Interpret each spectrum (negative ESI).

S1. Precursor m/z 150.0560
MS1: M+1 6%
150.056	100	C8H8NO2- (precursor)
122.061	40	C7H8NO-
121.053	8	C7H7NO-•
135.033	5	C7H5NO2-•
92.051	3	C6H6N-
107.038	3
The ion is C8H8NO2-. Confidence 1.00. RT 342 s. Collision energy 40.

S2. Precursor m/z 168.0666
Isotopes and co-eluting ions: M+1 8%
150.056	100	C8H8NO2-
122.061	54	C7H8NO-
138.056	21	C7H8NO2-
168.067	19	C8H10NO3- (precursor)
166.051	18
108.046	14	C6H6NO-
121.053	11	C7H7NO-•
74.109	4
[M-H]- of pyridoxine (C8H11NO3); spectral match. C(O)c1c(CO)cnc(C)c1O. RT 351 s. Collision energy 40.

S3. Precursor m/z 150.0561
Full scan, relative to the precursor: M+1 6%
150.056	100	C8H8NO2- (precursor)
122.061	43	C7H8NO-
121.053	8	C7H7NO-•
135.032	5	C7H5NO2-•
107.038	4
92.051	2	C6H6N-
80.965	2
90.076	1
110.061	1
120.045	1
The ion is C8H8NO2-. Confidence 1.00. RT 356 s. Collision energy 40.

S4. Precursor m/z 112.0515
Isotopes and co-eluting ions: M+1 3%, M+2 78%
112.052	100	C4H6N3O- (precursor)
68.002	4	C2N2O-•
100.065	1
80.042	1
78.935	1
The ion is C4H6N3O-. Confidence 0.93. RT 361 s. Collision energy 40.

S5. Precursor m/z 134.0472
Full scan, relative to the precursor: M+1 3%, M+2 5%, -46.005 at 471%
134.047	100	C5H4N5- (precursor)
107.037	8	C4H3N4-
92.026	2	C4H2N3-
82.011	1
78.050	1
118.088	1
98.925	1
The ion is C5H4N5-. Confidence 1.00. RT 368 s. Collision energy 40.

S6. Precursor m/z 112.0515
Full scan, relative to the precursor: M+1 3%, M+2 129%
112.052	100	C4H6N3O- (precursor)
68.002	4	C2N2O-•
68.996	1
56.031	1
62.936	1
The ion is C4H6N3O-. Confidence 0.93. RT 397 s. Collision energy 40.

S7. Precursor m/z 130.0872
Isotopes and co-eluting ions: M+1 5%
130.087	100	C6H12NO2- (precursor)
88.041	5	C3H6NO2-
99.048	2
84.082	1	C5H10N-
The ion is C6H12NO2-. Confidence 1.00. RT 417 s. Collision energy 40.

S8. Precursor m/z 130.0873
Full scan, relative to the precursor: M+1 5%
130.087	100	C6H12NO2- (precursor)
88.041	18	C3H6NO2-
99.048	1
112.040	1
The ion is C6H12NO2-. Confidence 0.99. RT 429 s. Collision energy 40.

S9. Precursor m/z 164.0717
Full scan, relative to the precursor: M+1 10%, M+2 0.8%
147.045	100	C9H7O2-
164.072	41	C9H10NO2- (precursor)
103.056	35	C8H7-
72.009	32	C2H2NO2-
91.056	6	C7H7- from *Cc1ccccc1
128.035	4
Best structure, with high confidence: Phenylalanine, NC(Cc1ccccc1)C(=O)O (C9H11NO2, [M-H]-). Class: Carboxylic acids and derivatives. Confidence 0.96. RT 429 s. Collision energy 40.
Structure candidates for C9H11NO2 [M-H]-, most likely first: Phenylalanine, NC(Cc1ccccc1)C(=O)O, p=96%; none of these, p=4%

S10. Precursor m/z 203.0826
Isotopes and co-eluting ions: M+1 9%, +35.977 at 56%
116.051	100	C8H6N- from *c1c[nH]c2ccccc12
74.025	79	C2H4NO2- glycinate
203.083	30	C11H11N2O2- (precursor)
142.066	29	C10H8N-
159.093	21	C10H11N2-
72.009	6	C2H2NO2-
186.056	6	C11H8NO2-
130.066	4	C9H8N- from *Cc1c[nH]c2ccccc12
129.058	4
Putatively Tryptophan (C11H12N2O2, [M-H]-): NC(Cc1c[nH]c2ccccc12)C(=O)O. (Organoheterocyclic compounds / Indoles and derivatives). RT 443 s. Collision energy 40.

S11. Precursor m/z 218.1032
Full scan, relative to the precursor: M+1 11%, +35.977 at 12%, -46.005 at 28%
88.041	100	C3H6NO2-
146.082	71	C6H12NO3- from *NC(=O)C(O)C(C)(C)CO
156.121	24
89.043	13
71.014	12	C3H3O2-
71.050	10	C4H7O- from *C(C)(C)CO
218.103	8	C9H16NO5- (precursor)
103.047	7
99.052	4
129.111	3
60.045	3
73.048	3
99.046	3
116.071	3	C5H10NO2-
[M-H]-, C9H17NO5, CC(C)(CO)C(O)C(=O)NCCC(=O)O, pantothenic acid [level 2]. RT 446 s. Collision energy 40.

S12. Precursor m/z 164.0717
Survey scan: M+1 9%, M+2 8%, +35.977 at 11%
147.045	100	C9H7O2-
164.072	49	C9H10NO2- (precursor)
103.056	39	C8H7-
72.009	34	C2H2NO2-
91.056	7	C7H7- from *Cc1ccccc1
128.036	3
Best structure, with high confidence: Phenylalanine, NC(Cc1ccccc1)C(=O)O (C9H11NO2, [M-H]-). Class: Carboxylic acids and derivatives. Confidence 0.96. RT 451 s. Collision energy 40.
Structure candidates for C9H11NO2 [M-H]-, most likely first: Phenylalanine, NC(Cc1ccccc1)C(=O)O, p=96%; none of these, p=4%

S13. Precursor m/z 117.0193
73.030	100	C3H5O2-
117.019	34	C4H5O4- (precursor)
59.014	27	C2H3O2-
71.050	14
99.010	10
74.025	7
88.041	5
The ion is C4H5O4-. Confidence 1.00. RT 453 s. Collision energy 40.

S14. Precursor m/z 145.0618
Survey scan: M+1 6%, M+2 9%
89.025	100	C3H5O3-
103.056	60
71.050	55	C4H7O-
103.024	44
129.019	40
74.025	25	C2H4NO2-
59.033	23
85.049	19
85.013	18
85.030	18	C4H5O2-
59.014	10	C2H3O2-
129.038	8
102.076	8
57.034	8	C3H5O-
Ion C5H9N2O3-, likely [M-H]- of C5H10N2O3; structure open. Class: Carboxylic acids and derivatives. Confidence 0.93. RT 459 s. Collision energy 40.
Structure candidates for C5H10N2O3 [M-H]-, most likely first: Glutamine, NC(=O)CCC(N)C(=O)O, p=15%; 2-(2-acetylhydrazinyl)propanoic acid, CC(=O)NNC(C)C(=O)O, p=6%; CC(=O)NCC(N)C(=O)O, p=4%; none of these, p=75%

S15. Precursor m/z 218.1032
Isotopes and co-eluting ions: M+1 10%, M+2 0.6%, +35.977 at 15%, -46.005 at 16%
88.041	100	C3H6NO2-
146.082	73	C6H12NO3- from *NC(=O)C(O)C(C)(C)CO
71.050	15	C4H7O- from *C(C)(C)CO
71.014	14	C3H3O2-
156.122	11
218.103	6	C9H16NO5- (precursor)
89.043	5
116.072	3	C5H10NO2-
99.046	3
103.047	3
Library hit: pantothenic acid; C9H17NO5; [M-H]-; CC(C)(CO)C(O)C(=O)NCCC(=O)O. RT 461 s. Collision energy 40.

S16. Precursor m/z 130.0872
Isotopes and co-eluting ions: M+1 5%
130.087	100	C6H12NO2- (precursor)
88.041	7	C3H6NO2-
74.025	1	C2H4NO2-
71.932	1
125.962	1
The ion is C6H12NO2-. Confidence 0.98. RT 463 s. Collision energy 40.

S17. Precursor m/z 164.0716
147.045	100	C9H7O2-
128.035	66
164.072	46	C9H10NO2- (precursor)
103.056	45	C8H7-
72.009	41	C2H2NO2-
91.056	6	C7H7- from *Cc1ccccc1
Best structure, with high confidence: Phenylalanine, NC(Cc1ccccc1)C(=O)O (C9H11NO2, [M-H]-). Class: Carboxylic acids and derivatives. Confidence 0.95. RT 466 s. Collision energy 40.
Structure candidates for C9H11NO2 [M-H]-, most likely first: Phenylalanine, NC(Cc1ccccc1)C(=O)O, p=95%; none of these, p=5%

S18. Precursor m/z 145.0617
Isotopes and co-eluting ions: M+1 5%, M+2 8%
89.025	100	C3H5O3-
129.020	51
103.024	44
71.050	36	C4H7O-
59.033	33
74.025	26	C2H4NO2-
85.049	22
103.041	22	C4H7O3-
59.014	20	C2H3O2-
85.030	18	C4H5O2-
85.013	13
101.025	10	C4H5O3-
102.056	9	C4H8NO2-
75.028	9
Ion C5H9N2O3-, likely [M-H]- of C5H10N2O3; structure open. Class: Carboxylic acids and derivatives. Confidence 0.92. RT 471 s. Collision energy 40.
Structure candidates for C5H10N2O3 [M-H]-, most likely first: Glutamine, NC(=O)CCC(N)C(=O)O, p=15%; 2-(2-acetylhydrazinyl)propanoic acid, CC(=O)NNC(C)C(=O)O, p=6%; CC(=O)NCC(N)C(=O)O, p=4%; none of these, p=75%

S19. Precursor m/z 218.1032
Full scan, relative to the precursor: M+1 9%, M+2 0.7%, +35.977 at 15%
88.041	100	C3H6NO2-
146.082	75	C6H12NO3- from *NC(=O)C(O)C(C)(C)CO
71.014	12	C3H3O2-
71.050	12	C4H7O- from *C(C)(C)CO
218.104	7	C9H16NO5- (precursor)
99.046	3	C5H7O2-
116.072	3	C5H10NO2-
Neutral formula C9H17NO5 ([M-H]-); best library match pantothenic acid, SMILES CC(C)(CO)C(O)C(=O)NCCC(=O)O. RT 472 s. Collision energy 40.

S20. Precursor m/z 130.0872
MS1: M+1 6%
130.087	100	C6H12NO2- (precursor)
88.041	3	C3H6NO2-
64.912	1
91.994	1
The ion is C6H12NO2-. Confidence 0.98. RT 485 s. Collision energy 40.

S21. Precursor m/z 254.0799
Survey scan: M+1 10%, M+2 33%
88.041	100	C3H6NO2-
146.082	50	C6H12NO3- from *NC(=O)C(O)C(C)(C)CO
218.103	37	C9H16NO5-
71.014	8	C3H3O2-
180.067	6
71.050	2
Best structure, with high confidence: pantothenic acid, CC(C)(CO)C(O)C(=O)NCCC(=O)O (C9H17NO5, [M+Cl]-). Class: Organooxygen compounds. Confidence 0.97. RT 485 s. Collision energy 40.
Structure candidates for C9H17NO5 [M+Cl]-, most likely first: pantothenic acid, CC(C)(CO)C(O)C(=O)NCCC(=O)O, p=97%; none of these, p=3%

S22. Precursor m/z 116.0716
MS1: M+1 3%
116.072	100	C5H10NO2- (precursor)
74.025	8	C2H4NO2-
98.026	1
72.046	1	C3H6NO-
75.045	1	C3H7O2-
The ion is C5H10NO2-. Confidence 1.00. RT 487 s. Collision energy 40.

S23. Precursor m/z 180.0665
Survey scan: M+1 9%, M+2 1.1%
163.040	100	C9H7O3-
180.067	82	C9H10NO3- (precursor)
119.050	78	C8H7O-
72.009	33	C2H2NO2-
93.035	23	C6H5O- from *c1ccc(O)cc1
74.025	7	C2H4NO2- glycinate
106.042	5
136.077	3	C8H10NO-
107.050	2	C7H7O- from *Cc1ccc(O)cc1
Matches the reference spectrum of Tyrosine. Formula C9H11NO3, ion [M-H]-, structure NC(Cc1ccc(O)cc1)C(=O)O. RT 488 s. Collision energy 40.

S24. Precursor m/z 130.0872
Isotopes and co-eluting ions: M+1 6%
85.066	100	C5H9O-
59.014	26	C2H3O2-
101.057	19
87.009	19
The ion is C6H12NO2-. Confidence 0.99. RT 493 s. Collision energy 40.

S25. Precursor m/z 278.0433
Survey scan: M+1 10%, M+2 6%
180.067	100	C9H10NO3-
218.022	34	C7H9NO5P-
163.040	29
72.009	9	C2H2NO2-
119.050	8	C8H7O-
106.043	8
107.050	8	C7H7O-
93.035	7	C6H5O-
89.025	6	C3H5O3-
Precursor ion composition C9H13NO7P-; no structure assigned. RT 495 s. Collision energy 40.

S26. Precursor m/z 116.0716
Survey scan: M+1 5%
59.014	100	C2H3O2-
73.029	37	C3H5O2-
71.050	16	C4H7O-
108.860	7
The ion is C5H10NO2-. Confidence 1.00. RT 497 s. Collision energy 40.

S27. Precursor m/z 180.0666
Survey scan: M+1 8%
163.040	100	C9H7O3-
119.050	79	C8H7O-
180.067	67	C9H10NO3- (precursor)
72.009	33	C2H2NO2-
93.035	25	C6H5O- from *c1ccc(O)cc1
74.025	9	C2H4NO2- glycinate
106.043	4
134.061	4	C8H8NO-
136.077	3	C8H10NO-
158.846	3
162.056	3	C9H8NO2-
Putatively Tyrosine (C9H11NO3, [M-H]-): NC(Cc1ccc(O)cc1)C(=O)O. Compound class: Organic acids and derivatives / Carboxylic acids and derivatives. RT 500 s. Collision energy 40.

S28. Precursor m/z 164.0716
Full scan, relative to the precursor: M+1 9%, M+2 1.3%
147.045	100	C9H7O2-
164.072	47	C9H10NO2- (precursor)
103.056	44	C8H7-
72.009	34	C2H2NO2-
91.056	7	C7H7- from *Cc1ccccc1
90.028	4
89.025	3
Best structure, with high confidence: Phenylalanine, NC(Cc1ccccc1)C(=O)O (C9H11NO2, [M-H]-). Confidence 0.95. RT 503 s. Collision energy 40.
Structure candidates for C9H11NO2 [M-H]-, most likely first: Phenylalanine, NC(Cc1ccccc1)C(=O)O, p=95%; none of these, p=5%

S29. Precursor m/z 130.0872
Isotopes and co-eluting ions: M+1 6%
85.066	100	C5H9O-
59.014	23	C2H3O2-
87.046	19	C4H7O2-
125.136	16
55.953	15
The ion is C6H12NO2-. Confidence 0.99. RT 505 s. Collision energy 40.

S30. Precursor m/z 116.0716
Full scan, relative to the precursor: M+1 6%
59.014	100	C2H3O2-
73.030	31	C3H5O2-
98.125	21
64.887	16
69.932	15
The ion is C5H10NO2-. Confidence 0.99. RT 508 s. Collision energy 40.

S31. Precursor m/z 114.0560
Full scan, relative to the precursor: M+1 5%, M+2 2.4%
114.056	100	C5H8NO2- (precursor)
68.051	2	C4H6N-
86.026	1	C3H4NO2-
80.077	1
The ion is C5H8NO2-. Confidence 1.00. RT 517 s. Collision energy 40.

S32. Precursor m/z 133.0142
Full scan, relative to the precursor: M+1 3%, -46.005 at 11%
115.004	100	C4H3O4-
133.014	38	C4H5O5- (precursor)
71.014	34	C3H3O2-
72.993	9	C2HO3-
89.025	6	C3H5O3-
89.044	5
The ion is C4H5O5-. Class: Hydroxy acids and derivatives. Confidence 1.00. RT 628 s. Collision energy 40.

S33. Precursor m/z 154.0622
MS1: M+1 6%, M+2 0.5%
154.062	100	C6H8N3O2- (precursor)
93.047	48	C5H5N2-
137.036	39	C6H5N2O2-
110.072	15	C5H8N3-
136.052	11	C6H6N3O-
108.057	7	C5H6N3-
80.038	6	C4H4N2-•
72.009	5	C2H2NO2-
81.046	5	C4H5N2- from *Cc1cnc[nH]1
109.041	4	C5H5N2O-
67.030	3	C3H3N2-
120.996	2
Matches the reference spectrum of histidine. Formula C6H9N3O2, ion [M-H]-, structure NC(Cc1cnc[nH]1)C(=O)O. Compound class: Carboxylic acids and derivatives. RT 635 s. Collision energy 40.

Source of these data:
Organism: Mus musculus
Acquired on: Thermo Q Exactive Orbitrap
Study design: Mouse embryonic stem cell derived eye organoids were analysed by LC-MS/MS without isotopic labeling to document the natural abundance of isotopic carbons in metabolites. Three biologically independent samples were collected with no treatment.
Treatment: none (no isotopic labeling)
Extract: 80% methanol
Genotype: wild type
Strain: Rx-GFP knock-in EB5 embryonic stem cell line
Material: embryonic stem cell derived eye organoids
Title: Natural abundance of isotopic metabolite detection in mouse eye orgnaoids.
